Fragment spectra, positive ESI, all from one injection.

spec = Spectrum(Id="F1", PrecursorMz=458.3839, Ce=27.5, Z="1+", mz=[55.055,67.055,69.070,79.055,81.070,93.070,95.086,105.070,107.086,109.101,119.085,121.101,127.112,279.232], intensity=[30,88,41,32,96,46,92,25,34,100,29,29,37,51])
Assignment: Likely formula C26H48O5 ([M+NH4]+, ion C26H52NO5+). Estimated probability 0.93.
Peak assignments: 127.112 C8H15O+; 121.101 C9H13+; 119.085 C9H11+; 109.101 C8H13+; 107.086 C8H11+; 105.070 C8H9+; 95.086 C7H11+; 93.070 C7H9+; 81.070 C6H9+; 79.055 C6H7+; 69.070 C5H9+; 67.055 C5H7+; 55.055 C4H7+

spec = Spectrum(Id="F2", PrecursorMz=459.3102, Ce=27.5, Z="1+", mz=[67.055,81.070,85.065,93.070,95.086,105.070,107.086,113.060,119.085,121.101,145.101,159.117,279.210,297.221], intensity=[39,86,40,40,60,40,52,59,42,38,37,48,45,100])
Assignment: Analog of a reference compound (CC(=O)OC1CCC2(C)C(=CCC3C2CCC2(C)C3CC3OC32C(C)OC(C)=O)C1); mass difference +42.0470, +C3H6. 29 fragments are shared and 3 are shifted. Ion C28H43O5+, neutral C28H42O5. The link is tentative.
Peak assignments: 297.221 C21H29O+; 279.210 C21H27+; 159.117 C12H15+; 145.101 C11H13+; 121.101 C9H13+; 119.085 C9H11+; 107.086 C8H11+; 105.070 C8H9+; 95.086 C7H11+; 93.070 C7H9+; 81.070 C6H9+; 67.055 C5H7+

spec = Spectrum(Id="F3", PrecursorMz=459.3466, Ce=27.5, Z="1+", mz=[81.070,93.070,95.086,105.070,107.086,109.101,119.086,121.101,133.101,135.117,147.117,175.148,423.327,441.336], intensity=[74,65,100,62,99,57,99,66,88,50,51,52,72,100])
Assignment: Likely formula C29H46O4 ([M+H]+, ion C29H47O4+). Class: Prenol lipids. Estimated probability 0.79.
Peak assignments: 441.336 C29H45O3+ (H2O lost); 423.327 C29H43O2+ (2 H2O lost); 175.148 C13H19+; 147.117 C11H15+; 135.117 C10H15+; 133.101 C10H13+; 121.101 C9H13+; 119.086 C9H11+; 109.101 C8H13+; 107.086 C8H11+; 105.070 C8H9+; 95.086 C7H11+; 93.070 C7H9+; 81.070 C6H9+

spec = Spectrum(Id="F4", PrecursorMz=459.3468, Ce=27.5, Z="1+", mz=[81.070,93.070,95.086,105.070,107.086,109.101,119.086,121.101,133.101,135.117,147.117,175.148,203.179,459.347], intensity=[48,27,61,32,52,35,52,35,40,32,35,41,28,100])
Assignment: Likely formula C29H46O4 ([M+H]+, ion C29H47O4+). Class: Prenol lipids. Estimated probability 0.80.
Peak assignments: 459.347 precursor; 203.179 C15H23+; 175.148 C13H19+; 147.117 C11H15+; 135.117 C10H15+; 133.101 C10H13+; 121.101 C9H13+; 119.086 C9H11+; 109.101 C8H13+; 107.086 C8H11+; 105.070 C8H9+; 95.086 C7H11+; 93.070 C7H9+; 81.070 C6H9+

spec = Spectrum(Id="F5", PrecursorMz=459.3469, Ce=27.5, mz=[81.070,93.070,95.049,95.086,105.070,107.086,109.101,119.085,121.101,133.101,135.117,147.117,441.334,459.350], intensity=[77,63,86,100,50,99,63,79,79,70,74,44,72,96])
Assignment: Not annotated.

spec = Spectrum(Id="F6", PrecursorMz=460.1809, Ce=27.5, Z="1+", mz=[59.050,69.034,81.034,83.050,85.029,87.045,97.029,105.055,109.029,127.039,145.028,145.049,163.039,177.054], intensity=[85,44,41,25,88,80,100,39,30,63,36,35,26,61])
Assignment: Likely formula C20H26O11 ([M+NH4]+, ion C20H30NO11+). Class: Organooxygen compounds. Estimated probability 0.98.
Peak assignments: 177.054 C10H9O3+; 163.039 C9H7O3+; 145.049 C6H9O4+; 145.028 C9H5O2+; 127.039 C6H7O3+; 109.029 C6H5O2+; 105.055 C4H9O3+; 97.029 C5H5O2+; 87.045 C4H7O2+; 85.029 C4H5O2+; 83.050 C5H7O+; 81.034 C5H5O+; 69.034 C4H5O+; 59.050 C3H7O+
Structure candidates for C20H26O11 [M+NH4]+, most likely first: COc1cc(C=CC(=O)O)ccc1OC1OC(COC(=O)C(C)(C)O)C(O)C(O)C1O (in silico) (13%); other (87%)

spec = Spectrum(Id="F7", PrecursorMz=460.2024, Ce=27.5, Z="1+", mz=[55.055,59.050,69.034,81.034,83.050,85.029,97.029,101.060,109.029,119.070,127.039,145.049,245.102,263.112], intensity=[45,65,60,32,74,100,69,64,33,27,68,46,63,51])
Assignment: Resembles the [M+NH4]+ spectrum of Glucopyranoside, alpha-D-glucopyranosyl, 3-(2-methylpropanoate) (CC(C)C(=O)OC1C(O)C(CO)OC(OC2OC(CO)C(O)C(O)C2O)C1O, m/z 430.1919); the precursor differs by +CH2O. (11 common, 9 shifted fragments) Likely C17H30O13, observed as [M+NH4]+. Treat the relationship as a lead only.
Peak assignments: 263.112 C11H19O7+; 245.102 C11H17O6+; 145.049 C6H9O4+; 127.039 C6H7O3+; 119.070 C5H11O3+; 109.029 C6H5O2+; 101.060 C5H9O2+; 97.029 C5H5O2+; 85.029 C4H5O2+; 83.050 C5H7O+; 81.034 C5H5O+; 69.034 C4H5O+

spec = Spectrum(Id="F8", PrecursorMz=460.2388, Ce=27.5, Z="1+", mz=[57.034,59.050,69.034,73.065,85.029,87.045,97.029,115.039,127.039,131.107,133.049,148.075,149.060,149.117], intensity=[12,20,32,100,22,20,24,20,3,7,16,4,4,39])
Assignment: Likely formula C18H34O12 ([M+NH4]+, ion C18H38NO12+). Estimated probability 0.99.
Peak assignments: 149.117 C7H17O3+; 149.060 C9H9O2+; 133.049 C5H9O4+; 131.107 C7H15O2+; 115.039 C5H7O3+; 97.029 C5H5O2+; 87.045 C4H7O2+; 85.029 C4H5O2+; 73.065 C4H9O+; 69.034 C4H5O+; 59.050 C3H7O+; 57.034 C3H5O+

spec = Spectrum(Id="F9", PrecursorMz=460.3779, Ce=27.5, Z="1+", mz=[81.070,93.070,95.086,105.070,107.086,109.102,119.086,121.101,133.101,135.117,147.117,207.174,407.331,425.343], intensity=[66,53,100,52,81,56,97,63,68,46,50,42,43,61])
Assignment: Likely formula C29H46O3 ([M+NH4]+, ion C29H50NO3+). Estimated probability 0.97.
Peak assignments: 425.343 C29H45O2+ (H2O + NH3 lost); 407.331 C29H43O+ (2 H2O + NH3 lost); 207.174 C14H23O+; 147.117 C11H15+; 135.117 C10H15+; 133.101 C10H13+; 121.101 C9H13+; 119.086 C9H11+; 109.102 C8H13+; 107.086 C8H11+; 105.070 C8H9+; 95.086 C7H11+; 93.070 C7H9+; 81.070 C6H9+

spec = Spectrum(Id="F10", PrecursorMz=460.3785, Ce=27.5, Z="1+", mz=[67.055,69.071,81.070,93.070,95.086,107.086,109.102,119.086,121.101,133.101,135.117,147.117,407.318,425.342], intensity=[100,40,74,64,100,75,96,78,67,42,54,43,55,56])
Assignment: Likely formula C29H46O3 ([M+NH4]+, ion C29H50NO3+). Estimated probability 0.96.
Peak assignments: 425.342 C29H45O2+ (H2O + NH3 lost); 147.117 C11H15+; 135.117 C10H15+; 133.101 C10H13+; 121.101 C9H13+; 119.086 C9H11+; 109.102 C8H13+; 107.086 C8H11+; 95.086 C7H11+; 93.070 C7H9+; 81.070 C6H9+; 69.071 C5H9+; 67.055 C5H7+

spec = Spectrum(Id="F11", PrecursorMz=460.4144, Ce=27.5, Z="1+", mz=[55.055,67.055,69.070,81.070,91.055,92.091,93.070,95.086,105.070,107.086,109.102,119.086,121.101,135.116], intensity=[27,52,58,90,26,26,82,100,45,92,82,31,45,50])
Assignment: Likely formula C30H50O2 ([M+NH4]+, ion C30H54NO2+). Class: Prenol lipids. Estimated probability 0.92.
Peak assignments: 135.116 C10H15+; 121.101 C9H13+; 119.086 C9H11+; 109.102 C8H13+; 107.086 C8H11+; 105.070 C8H9+; 95.086 C7H11+; 93.070 C7H9+; 91.055 C7H7+; 81.070 C6H9+; 69.070 C5H9+; 67.055 C5H7+; 55.055 C4H7+
Structure candidates for C30H50O2 [M+NH4]+, most likely first: diepoxysqualene, CC(=CCCC=C(C)CCC=C(C)CCC1OC1(C)C)CCC=C(C)CCC1OC1(C)C (20%); CC(=CCCC=C(C)CCC1OC1(C)C)CCC=C(C)CCC=C(C)CCC1OC1(C)C (3%); other (77%)

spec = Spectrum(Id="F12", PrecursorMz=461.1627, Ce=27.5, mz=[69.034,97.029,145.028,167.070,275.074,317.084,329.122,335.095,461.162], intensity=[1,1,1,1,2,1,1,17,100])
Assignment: No confident match or formula.

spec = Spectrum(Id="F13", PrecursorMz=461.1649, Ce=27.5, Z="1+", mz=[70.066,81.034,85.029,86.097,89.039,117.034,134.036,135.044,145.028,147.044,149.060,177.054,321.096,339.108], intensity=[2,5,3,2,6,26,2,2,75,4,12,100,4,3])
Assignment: Likely formula C20H28O12 ([M+H]+, ion C20H29O12+). Estimated probability 0.97.
Peak assignments: 177.054 C10H9O3+; 149.060 C9H9O2+; 145.028 C9H5O2+; 117.034 C8H5O+; 89.039 C7H5+; 81.034 C5H5O+
Structure candidates for C20H28O12 [M+H]+, most likely first: COc1cc(C=CC(=O)OCC2OC(OCC(O)C(O)CO)C(O)C(O)C2O)ccc1O (in silico) (23%); other (77%)

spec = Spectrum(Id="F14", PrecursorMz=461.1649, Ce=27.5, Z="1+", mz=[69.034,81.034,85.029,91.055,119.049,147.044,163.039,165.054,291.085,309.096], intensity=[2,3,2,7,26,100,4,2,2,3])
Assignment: Likely formula C20H28O12 ([M+H]+, ion C20H29O12+). Class: Fatty Acyls. Estimated probability 1.00.
Peak assignments: 163.039 C9H7O3+; 147.044 C9H7O2+; 119.049 C8H7O+; 91.055 C7H7+
Structure candidates for C20H28O12 [M+H]+, most likely first: O=C(C=Cc1ccc(O)cc1)OCC1OC(OCC(O)C(O)C(O)CO)C(O)C(O)C1O (in silico) (21%); other (79%)

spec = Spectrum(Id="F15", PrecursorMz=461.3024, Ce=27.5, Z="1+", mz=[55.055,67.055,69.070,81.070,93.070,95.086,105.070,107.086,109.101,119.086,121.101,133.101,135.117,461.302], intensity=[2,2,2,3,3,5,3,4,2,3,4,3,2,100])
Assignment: Best formula C26H46O4 as [M+K]+; not identified further.
Peak assignments: 461.302 precursor; 135.117 C10H15+; 133.101 C10H13+; 121.101 C9H13+; 119.086 C9H11+; 109.101 C8H13+; 107.086 C8H11+; 105.070 C8H9+; 95.086 C7H11+; 93.070 C7H9+; 81.070 C6H9+; 69.070 C5H9+; 67.055 C5H7+; 55.055 C4H7+

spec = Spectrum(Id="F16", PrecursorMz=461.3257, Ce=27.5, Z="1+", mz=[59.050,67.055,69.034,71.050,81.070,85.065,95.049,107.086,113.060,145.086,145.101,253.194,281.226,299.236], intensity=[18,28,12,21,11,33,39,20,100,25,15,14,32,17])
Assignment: Ion formula C28H45O5+; adduct and structure open. Class: Steroids and steroid derivatives. Estimated probability 0.99.
Peak assignments: 299.236 C21H31O+; 281.226 C21H29+; 145.101 C11H13+; 145.086 C7H13O3+; 113.060 C6H9O2+; 107.086 C8H11+; 95.049 C6H7O+; 85.065 C5H9O+; 81.070 C6H9+; 71.050 C4H7O+; 69.034 C4H5O+; 67.055 C5H7+; 59.050 C3H7O+

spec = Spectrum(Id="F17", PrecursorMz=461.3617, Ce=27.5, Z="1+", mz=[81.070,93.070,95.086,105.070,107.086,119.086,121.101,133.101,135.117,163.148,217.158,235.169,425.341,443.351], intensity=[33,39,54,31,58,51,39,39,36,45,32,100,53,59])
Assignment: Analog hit: Panaxatriol | CC1(C)CCCC(C)(C2CCC3(C)C2C(O)CC2C4(C)CCC(O)C(C)(C)C4C(O)CC23C)O1 | [M+H-H2O]+ | delta +1.9793 | +O -CH2. 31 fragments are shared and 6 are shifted. That gives C29H49O4+. The scaffold is a hypothesis.
Peak assignments: 443.351 C29H47O3+ (H2O lost); 425.341 C29H45O2+ (2 H2O lost); 217.158 C15H21O+; 163.148 C12H19+; 135.117 C10H15+; 133.101 C10H13+; 121.101 C9H13+; 119.086 C9H11+; 107.086 C8H11+; 105.070 C8H9+; 95.086 C7H11+; 93.070 C7H9+; 81.070 C6H9+

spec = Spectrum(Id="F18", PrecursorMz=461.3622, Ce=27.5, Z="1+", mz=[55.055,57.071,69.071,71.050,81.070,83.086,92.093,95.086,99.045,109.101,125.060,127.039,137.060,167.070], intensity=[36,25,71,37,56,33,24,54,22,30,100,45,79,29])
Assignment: Ion formula C29H49O4+; adduct and structure open. Estimated probability 0.99.
Peak assignments: 167.070 C9H11O3+; 137.060 C8H9O2+; 127.039 C6H7O3+; 125.060 C7H9O2+; 109.101 C8H13+; 99.045 C5H7O2+; 95.086 C7H11+; 83.086 C6H11+; 81.070 C6H9+; 71.050 C4H7O+; 69.071 C5H9+; 57.071 C4H9+; 55.055 C4H7+

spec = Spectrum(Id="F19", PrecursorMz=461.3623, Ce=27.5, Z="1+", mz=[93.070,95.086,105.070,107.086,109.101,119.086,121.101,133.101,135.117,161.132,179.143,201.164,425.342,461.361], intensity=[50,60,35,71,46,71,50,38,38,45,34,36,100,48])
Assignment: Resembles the [M+H-H2O]+ spectrum of Panaxatriol (CC1(C)CCCC(C)(C2CCC3(C)C2C(O)CC2C4(C)CCC(O)C(C)(C)C4C(O)CC23C)O1, m/z 459.3833); the precursor differs by +O -CH2. (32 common, 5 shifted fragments) That gives C29H49O4+. The scaffold is a hypothesis.
Peak assignments: 461.361 precursor; 425.342 C29H45O2+ (2 H2O lost); 201.164 C15H21+; 179.143 C12H19O+; 161.132 C12H17+; 135.117 C10H15+; 133.101 C10H13+; 121.101 C9H13+; 119.086 C9H11+; 109.101 C8H13+; 107.086 C8H11+; 105.070 C8H9+; 95.086 C7H11+; 93.070 C7H9+

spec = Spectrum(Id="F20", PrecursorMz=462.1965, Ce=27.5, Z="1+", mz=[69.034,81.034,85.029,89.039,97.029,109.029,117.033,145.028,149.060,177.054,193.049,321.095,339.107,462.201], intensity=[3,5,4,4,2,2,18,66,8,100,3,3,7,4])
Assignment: Likely formula C20H28O11 ([M+NH4]+, ion C20H32NO11+). Class: Fatty Acyls. Estimated probability 1.00.
Peak assignments: 462.201 precursor; 177.054 C10H9O3+; 149.060 C9H9O2+; 145.028 C9H5O2+; 117.033 C8H5O+; 81.034 C5H5O+
Structure candidates for C20H28O11 [M+NH4]+, most likely first: COc1cc(C=CC(=O)OCC2OC(OCC(O)C(C)O)C(O)C(O)C2O)ccc1O (in silico) (10%); other (90%)

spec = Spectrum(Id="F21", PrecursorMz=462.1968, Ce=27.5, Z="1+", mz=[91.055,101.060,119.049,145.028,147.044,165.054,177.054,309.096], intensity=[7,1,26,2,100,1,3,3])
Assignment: Likely formula C20H28O11 ([M+NH4]+, ion C20H32NO11+). Class: Fatty Acyls. Estimated probability 1.00.
Peak assignments: 147.044 C9H7O2+; 119.049 C8H7O+; 91.055 C7H7+

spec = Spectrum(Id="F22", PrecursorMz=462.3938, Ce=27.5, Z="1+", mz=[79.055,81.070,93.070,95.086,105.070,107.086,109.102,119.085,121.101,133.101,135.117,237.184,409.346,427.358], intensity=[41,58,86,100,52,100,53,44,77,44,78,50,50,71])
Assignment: Ion formula C29H52NO3+; adduct and structure open. Estimated probability 0.98.
Peak assignments: 427.358 C29H47O2+ (H2O + NH3 lost); 409.346 C29H45O+ (2 H2O + NH3 lost); 135.117 C10H15+; 133.101 C10H13+; 121.101 C9H13+; 119.085 C9H11+; 109.102 C8H13+; 107.086 C8H11+; 105.070 C8H9+; 95.086 C7H11+; 93.070 C7H9+; 81.070 C6H9+; 79.055 C6H7+

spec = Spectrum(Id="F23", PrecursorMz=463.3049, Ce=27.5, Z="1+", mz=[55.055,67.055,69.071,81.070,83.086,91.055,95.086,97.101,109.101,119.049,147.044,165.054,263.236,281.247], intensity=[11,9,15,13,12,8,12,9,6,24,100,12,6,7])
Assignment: Likely formula C27H42O6 ([M+H]+, ion C27H43O6+). Estimated probability 0.99.
Peak assignments: 281.247 C18H33O2+; 165.054 C9H9O3+; 147.044 C9H7O2+; 119.049 C8H7O+; 109.101 C8H13+; 97.101 C7H13+; 95.086 C7H11+; 91.055 C7H7+; 83.086 C6H11+; 81.070 C6H9+; 69.071 C5H9+; 67.055 C5H7+; 55.055 C4H7+

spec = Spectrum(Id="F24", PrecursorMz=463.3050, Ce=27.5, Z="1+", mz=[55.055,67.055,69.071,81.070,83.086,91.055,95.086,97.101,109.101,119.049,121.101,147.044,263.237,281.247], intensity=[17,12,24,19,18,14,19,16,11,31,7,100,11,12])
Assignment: Likely formula C27H42O6 ([M+H]+, ion C27H43O6+). Estimated probability 0.99.
Peak assignments: 281.247 C18H33O2+; 263.237 C18H31O+; 147.044 C9H7O2+; 121.101 C9H13+; 119.049 C8H7O+; 109.101 C8H13+; 97.101 C7H13+; 95.086 C7H11+; 91.055 C7H7+; 83.086 C6H11+; 81.070 C6H9+; 69.071 C5H9+; 67.055 C5H7+; 55.055 C4H7+

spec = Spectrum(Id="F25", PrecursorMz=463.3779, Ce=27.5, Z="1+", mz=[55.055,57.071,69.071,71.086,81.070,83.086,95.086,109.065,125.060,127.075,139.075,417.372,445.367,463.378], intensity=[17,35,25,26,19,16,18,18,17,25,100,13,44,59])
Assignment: Ion formula C29H51O4+; adduct and structure open. Estimated probability 0.98.
Peak assignments: 463.378 precursor; 445.367 C29H49O3+ (H2O lost); 417.372 C28H49O2+ (CH2O2 lost); 139.075 C8H11O2+; 127.075 C7H11O2+; 125.060 C7H9O2+; 109.065 C7H9O+; 95.086 C7H11+; 83.086 C6H11+; 81.070 C6H9+; 71.086 C5H11+; 69.071 C5H9+; 57.071 C4H9+; 55.055 C4H7+
Structure candidates for C29H50O4 [M+H]+, most likely first: CC1=C(C)C(=O)C2(CCC(C)(O)CCCC(C)CCCC(C)CCCC(C)C)OC2(C)C1=O (13%); Alpha-Tocospiro A, CC(=O)C1(O)C(C)=C(C)C(=O)C12CCC(C)(CCCC(C)CCCC(C)CCCC(C)C)O2 (13%); CC1=C(CCC(C)(O)CCCC(C)CCCC(C)CCCC(C)C)C(=O)C2(C)OC2(C)C1=O (10%); CC1=C2CCC(C)(CCCC(C)CCCC(C)CCCC(C)C)OC23OC3(C)C(C)(O)C1=O (8%); CC1=C(C)C(=O)C2(C)OC(C)(CCCC(C)CCCC(C)CCCC(C)C)CCC2(O)C1=O (7%); other (49%)

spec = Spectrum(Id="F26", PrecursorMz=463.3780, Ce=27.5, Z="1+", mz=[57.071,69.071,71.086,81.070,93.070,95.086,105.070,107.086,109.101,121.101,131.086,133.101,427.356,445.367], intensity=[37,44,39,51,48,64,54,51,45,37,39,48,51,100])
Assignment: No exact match. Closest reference: Protopanaxatriol, CC(C)=CCCC(C)(O)C1CCC2(C)C1C(O)CC1C3(C)CCC(O)C(C)(C)C3C(O)CC12C ([M+H]+ 477.3938), shifted by -14.0157 (-CH2). (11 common, 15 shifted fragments) So [M+H]+ of C29H50O4. The formula is firmer than the structure.
Peak assignments: 133.101 C10H13+; 131.086 C10H11+; 121.101 C9H13+; 109.101 C8H13+; 107.086 C8H11+; 105.070 C8H9+; 95.086 C7H11+; 93.070 C7H9+; 81.070 C6H9+; 69.071 C5H9+; 57.071 C4H9+

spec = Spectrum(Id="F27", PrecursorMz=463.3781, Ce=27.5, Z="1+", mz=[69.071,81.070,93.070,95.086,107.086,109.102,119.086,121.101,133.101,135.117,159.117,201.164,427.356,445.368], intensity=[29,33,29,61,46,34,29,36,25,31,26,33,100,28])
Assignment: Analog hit: Panaxadiol | CC1(C)CCCC(C)(C2CCC3(C)C2C(O)CC2C4(C)CCC(O)C(C)(C)C4CCC23C)O1 | [M+H]+ | delta +1.9793 | +O -CH2. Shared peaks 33, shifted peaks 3. Ion C29H51O4+, neutral C29H50O4. Treat the relationship as a lead only.
Peak assignments: 445.368 C29H49O3+ (H2O lost); 427.356 C29H47O2+ (2 H2O lost); 201.164 C15H21+; 159.117 C12H15+; 135.117 C10H15+; 133.101 C10H13+; 121.101 C9H13+; 119.086 C9H11+; 109.102 C8H13+; 107.086 C8H11+; 95.086 C7H11+; 93.070 C7H9+; 81.070 C6H9+; 69.071 C5H9+

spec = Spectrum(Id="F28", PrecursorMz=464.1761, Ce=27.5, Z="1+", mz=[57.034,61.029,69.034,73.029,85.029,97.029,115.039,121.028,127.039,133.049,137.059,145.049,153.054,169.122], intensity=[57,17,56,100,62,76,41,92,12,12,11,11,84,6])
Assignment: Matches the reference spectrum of Gaultherin. Formula C19H26O12, ion [M+NH4]+, structure C1(Oc2ccccc2C(=O)OC)OC(COC2OCC(O)C(O)C2O)C(O)C(O)C1O. No standard was run, so an isomer is possible. Belongs to Organooxygen compounds.
Peak assignments: 153.054 C8H9O3+; 127.039 C6H7O3+; 121.028 C7H5O2+; 115.039 C5H7O3+; 97.029 C5H5O2+; 85.029 C4H5O2+; 73.029 C3H5O2+; 69.034 C4H5O+; 61.029 C2H5O2+; 57.034 C3H5O+

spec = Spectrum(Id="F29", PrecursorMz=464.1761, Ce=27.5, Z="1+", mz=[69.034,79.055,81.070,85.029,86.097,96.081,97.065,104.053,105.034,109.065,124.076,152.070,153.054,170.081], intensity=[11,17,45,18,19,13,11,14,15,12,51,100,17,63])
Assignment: Ion formula C19H30NO12+; adduct and structure open. Estimated probability 0.98.
Peak assignments: 170.081 C8H12NO3+; 153.054 C8H9O3+; 152.070 C8H10NO2+; 124.076 C7H10NO+; 109.065 C7H9O+; 105.034 C7H5O+; 97.065 C6H9O+; 96.081 C6H10N+; 86.097 C5H12N+; 85.029 C4H5O2+; 81.070 C6H9+; 79.055 C6H7+; 69.034 C4H5O+

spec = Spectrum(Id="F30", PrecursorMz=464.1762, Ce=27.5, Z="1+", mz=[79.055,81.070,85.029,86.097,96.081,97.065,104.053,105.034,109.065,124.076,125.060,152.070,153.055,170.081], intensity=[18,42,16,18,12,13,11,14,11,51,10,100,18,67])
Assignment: Ion formula C19H30NO12+; adduct and structure open. Estimated probability 0.98.
Peak assignments: 170.081 C8H12NO3+; 153.055 C8H9O3+; 152.070 C8H10NO2+; 125.060 C7H9O2+; 124.076 C7H10NO+; 109.065 C7H9O+; 105.034 C7H5O+; 97.065 C6H9O+; 96.081 C6H10N+; 86.097 C5H12N+; 85.029 C4H5O2+; 81.070 C6H9+; 79.055 C6H7+

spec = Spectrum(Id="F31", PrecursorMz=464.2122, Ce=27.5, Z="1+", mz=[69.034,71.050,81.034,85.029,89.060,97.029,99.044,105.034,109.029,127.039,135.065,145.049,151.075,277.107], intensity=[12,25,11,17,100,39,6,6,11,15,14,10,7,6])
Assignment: Likely formula C20H30O11 ([M+NH4]+, ion C20H34NO11+). Estimated probability 0.99.
Peak assignments: 151.075 C9H11O2+; 145.049 C6H9O4+; 135.065 C5H11O4+; 127.039 C6H7O3+; 109.029 C6H5O2+; 105.034 C7H5O+; 99.044 C5H7O2+; 97.029 C5H5O2+; 89.060 C4H9O2+; 85.029 C4H5O2+; 81.034 C5H5O+; 71.050 C4H7O+; 69.034 C4H5O+

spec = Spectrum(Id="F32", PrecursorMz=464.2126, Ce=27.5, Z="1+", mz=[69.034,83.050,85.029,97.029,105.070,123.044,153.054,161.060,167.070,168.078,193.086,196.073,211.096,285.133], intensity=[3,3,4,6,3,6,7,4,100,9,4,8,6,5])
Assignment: Likely formula C20H30O11 ([M+NH4]+, ion C20H34NO11+). Estimated probability 0.98.
Peak assignments: 285.133 C14H21O6+; 211.096 C11H15O4+; 193.086 C11H13O3+; 167.070 C9H11O3+; 161.060 C10H9O2+; 153.054 C8H9O3+; 123.044 C7H7O2+; 97.029 C5H5O2+; 85.029 C4H5O2+

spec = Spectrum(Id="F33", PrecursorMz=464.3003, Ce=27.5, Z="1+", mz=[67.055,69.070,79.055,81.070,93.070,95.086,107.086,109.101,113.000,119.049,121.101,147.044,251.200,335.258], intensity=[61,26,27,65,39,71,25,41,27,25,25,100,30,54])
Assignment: Likely formula C26H38O6 ([M+NH4]+, ion C26H42NO6+). Estimated probability 0.97.
Peak assignments: 335.258 C21H35O3+; 251.200 C16H27O2+; 147.044 C9H7O2+; 121.101 C9H13+; 119.049 C8H7O+; 109.101 C8H13+; 107.086 C8H11+; 95.086 C7H11+; 93.070 C7H9+; 81.070 C6H9+; 79.055 C6H7+; 69.070 C5H9+; 67.055 C5H7+

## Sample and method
Source given for the study: Crataegus pinnatifida
Acquired on: Q Exactive
Title: Reference metabolome of Crataegus pinnatifida, several tissues, redundant spectra removed
